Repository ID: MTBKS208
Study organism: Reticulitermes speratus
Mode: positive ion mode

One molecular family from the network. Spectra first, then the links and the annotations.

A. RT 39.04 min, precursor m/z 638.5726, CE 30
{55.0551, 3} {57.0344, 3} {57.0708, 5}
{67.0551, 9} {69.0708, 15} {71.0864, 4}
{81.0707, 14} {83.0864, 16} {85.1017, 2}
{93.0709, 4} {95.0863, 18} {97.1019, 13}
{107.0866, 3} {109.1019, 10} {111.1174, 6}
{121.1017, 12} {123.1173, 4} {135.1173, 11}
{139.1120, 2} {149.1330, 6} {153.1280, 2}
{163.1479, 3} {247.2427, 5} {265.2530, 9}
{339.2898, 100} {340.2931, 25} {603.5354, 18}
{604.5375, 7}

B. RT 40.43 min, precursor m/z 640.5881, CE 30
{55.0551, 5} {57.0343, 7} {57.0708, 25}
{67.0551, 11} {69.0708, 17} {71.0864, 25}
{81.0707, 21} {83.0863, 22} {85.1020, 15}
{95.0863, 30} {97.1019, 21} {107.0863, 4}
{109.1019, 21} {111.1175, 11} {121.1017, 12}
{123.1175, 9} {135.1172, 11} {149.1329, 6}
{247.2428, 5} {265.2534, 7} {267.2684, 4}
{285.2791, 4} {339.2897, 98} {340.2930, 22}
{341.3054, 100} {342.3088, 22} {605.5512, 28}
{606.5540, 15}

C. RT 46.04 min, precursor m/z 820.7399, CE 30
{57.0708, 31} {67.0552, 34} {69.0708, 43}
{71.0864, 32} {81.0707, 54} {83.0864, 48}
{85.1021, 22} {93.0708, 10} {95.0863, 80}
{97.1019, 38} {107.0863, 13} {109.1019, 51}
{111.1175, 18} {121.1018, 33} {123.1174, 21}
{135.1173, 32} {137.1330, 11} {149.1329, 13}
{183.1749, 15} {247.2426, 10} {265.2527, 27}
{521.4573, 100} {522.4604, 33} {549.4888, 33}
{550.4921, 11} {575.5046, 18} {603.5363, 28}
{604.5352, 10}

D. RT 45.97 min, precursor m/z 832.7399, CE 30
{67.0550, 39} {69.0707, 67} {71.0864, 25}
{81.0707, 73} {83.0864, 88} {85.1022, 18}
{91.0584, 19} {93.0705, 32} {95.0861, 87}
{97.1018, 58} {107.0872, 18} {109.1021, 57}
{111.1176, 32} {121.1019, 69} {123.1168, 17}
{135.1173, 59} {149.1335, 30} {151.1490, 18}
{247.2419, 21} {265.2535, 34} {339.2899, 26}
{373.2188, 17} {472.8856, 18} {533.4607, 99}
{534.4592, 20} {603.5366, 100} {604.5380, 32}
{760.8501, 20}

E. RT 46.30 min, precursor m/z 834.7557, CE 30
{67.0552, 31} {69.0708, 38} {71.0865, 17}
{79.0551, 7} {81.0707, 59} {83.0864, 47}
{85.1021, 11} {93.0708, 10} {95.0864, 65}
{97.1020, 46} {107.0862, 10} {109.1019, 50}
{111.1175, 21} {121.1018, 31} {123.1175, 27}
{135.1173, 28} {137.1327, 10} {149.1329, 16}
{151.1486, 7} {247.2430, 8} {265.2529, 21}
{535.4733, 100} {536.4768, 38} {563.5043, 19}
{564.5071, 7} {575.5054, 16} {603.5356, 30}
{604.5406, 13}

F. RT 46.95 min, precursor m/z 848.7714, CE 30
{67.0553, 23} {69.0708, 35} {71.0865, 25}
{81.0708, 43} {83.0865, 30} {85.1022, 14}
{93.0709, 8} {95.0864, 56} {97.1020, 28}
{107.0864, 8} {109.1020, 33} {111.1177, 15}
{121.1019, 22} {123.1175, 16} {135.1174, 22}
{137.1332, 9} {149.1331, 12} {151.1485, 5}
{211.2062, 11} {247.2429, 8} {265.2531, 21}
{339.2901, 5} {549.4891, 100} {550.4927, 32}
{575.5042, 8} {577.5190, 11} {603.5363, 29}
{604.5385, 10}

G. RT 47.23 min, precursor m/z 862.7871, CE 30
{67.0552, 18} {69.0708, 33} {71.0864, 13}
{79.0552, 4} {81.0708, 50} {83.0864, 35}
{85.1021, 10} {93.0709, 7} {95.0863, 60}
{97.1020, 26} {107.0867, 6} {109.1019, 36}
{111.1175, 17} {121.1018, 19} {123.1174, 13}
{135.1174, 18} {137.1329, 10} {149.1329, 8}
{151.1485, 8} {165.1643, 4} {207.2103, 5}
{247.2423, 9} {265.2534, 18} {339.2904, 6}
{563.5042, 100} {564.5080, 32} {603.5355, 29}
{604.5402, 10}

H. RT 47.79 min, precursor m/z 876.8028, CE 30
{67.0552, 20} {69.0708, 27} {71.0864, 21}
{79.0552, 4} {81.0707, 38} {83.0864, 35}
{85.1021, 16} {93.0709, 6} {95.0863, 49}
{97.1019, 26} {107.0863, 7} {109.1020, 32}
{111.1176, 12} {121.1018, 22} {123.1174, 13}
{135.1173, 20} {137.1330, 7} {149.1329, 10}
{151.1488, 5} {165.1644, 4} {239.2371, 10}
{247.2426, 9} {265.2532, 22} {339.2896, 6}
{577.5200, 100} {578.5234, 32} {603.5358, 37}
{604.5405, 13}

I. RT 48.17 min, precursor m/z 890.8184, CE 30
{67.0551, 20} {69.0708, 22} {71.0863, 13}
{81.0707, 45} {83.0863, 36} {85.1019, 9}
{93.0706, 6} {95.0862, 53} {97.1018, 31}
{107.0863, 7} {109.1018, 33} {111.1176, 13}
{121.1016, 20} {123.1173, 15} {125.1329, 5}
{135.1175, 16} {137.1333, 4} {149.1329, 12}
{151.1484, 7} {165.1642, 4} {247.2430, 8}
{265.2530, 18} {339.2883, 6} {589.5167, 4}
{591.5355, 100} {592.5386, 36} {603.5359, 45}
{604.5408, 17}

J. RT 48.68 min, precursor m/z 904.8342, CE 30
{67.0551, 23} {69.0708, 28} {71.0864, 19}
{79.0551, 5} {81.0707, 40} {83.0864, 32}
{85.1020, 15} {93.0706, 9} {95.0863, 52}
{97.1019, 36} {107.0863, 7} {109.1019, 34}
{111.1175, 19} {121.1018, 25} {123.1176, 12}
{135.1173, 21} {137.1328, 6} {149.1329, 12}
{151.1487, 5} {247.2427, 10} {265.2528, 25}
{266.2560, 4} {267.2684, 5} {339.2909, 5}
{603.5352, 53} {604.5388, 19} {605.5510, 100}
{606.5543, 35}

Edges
J vs G: delta m/z 42.0471, +C3H6
J vs H: delta m/z 28.0314, +C2H4
J vs F: delta m/z 56.0628, +C4H8
J vs E: delta m/z 70.0785, +C5H10
J vs A: delta m/z 266.2616, +C18H34O
J vs I: delta m/z 14.0158, +CH2
J vs D: delta m/z 72.0943, +C5H12
J vs C: delta m/z 84.0943, +C6H12
J vs B: delta m/z 264.2461, +C18H32O

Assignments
J: triacylglycerol; TG 54:2; C57H106O6; [M+NH4]+.
G: Assigned ions: 563.5042 C36H67O4+, 109.1019 C8H13+, 95.0863 C7H11+, 81.0708 C6H9+. Level 3: TG 51:2 | C54H100O6 | [M+NH4]+. Sum composition; the individual chains are not resolved.
H: Lipid: TG 52:2 (C55H102O6, [M+NH4]+).
F: triacylglycerol; TG 50:2; C53H98O6; [M+NH4]+.
E: [M+NH4]+ of TG 49:2, C52H96O6 (rule-based lipid annotation).
A: Level 3: DG 18:1_18:1 | C39H72O5 | [M+NH4]+.
I: Lipid: TG 53:2 (C56H104O6, [M+NH4]+).
D: Lipid: TG 49:3 (C52H94O6, [M+NH4]+).
C: Level 3: TG 48:2 | C51H94O6 | [M+NH4]+.
B: Level 3: DG 18:0_18:1 | C39H74O5 | [M+NH4]+. Double-bond positions are not determined.
